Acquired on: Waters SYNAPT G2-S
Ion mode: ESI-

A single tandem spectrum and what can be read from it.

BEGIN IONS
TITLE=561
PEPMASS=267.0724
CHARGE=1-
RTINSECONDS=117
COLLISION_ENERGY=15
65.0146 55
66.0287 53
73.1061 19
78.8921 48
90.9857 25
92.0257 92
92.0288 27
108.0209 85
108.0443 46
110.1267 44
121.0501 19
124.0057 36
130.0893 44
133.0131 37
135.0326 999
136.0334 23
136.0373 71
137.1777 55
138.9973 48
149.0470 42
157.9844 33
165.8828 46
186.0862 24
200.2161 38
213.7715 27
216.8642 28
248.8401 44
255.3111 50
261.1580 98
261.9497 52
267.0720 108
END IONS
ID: Likely formula C10H12N4O5 ([M-H]-, ion C10H11N4O5-). Class: Purine nucleosides. Confidence 0.99.
Peak assignments: 65.0146 = C3HN2- | 92.0257 = C4H2N3- | 108.0209 = C4H2N3O- | 267.0720 = C10H11N4O5- precursor
Possible structures for C10H12N4O5 [M-H]- (probability): Allopurinol riboside, OCC1OC(n2ncc3c(O)ncnc32)C(O)C1O, p=0.24 | Inosine, O=c1nc[nH]c2c1ncn2C1OC(CO)C(O)C1O, p=0.17 | O=c1ncn(C2OC(CO)C(O)C2O)c2nc[nH]c12, p=0.09 | none of these, p=0.50
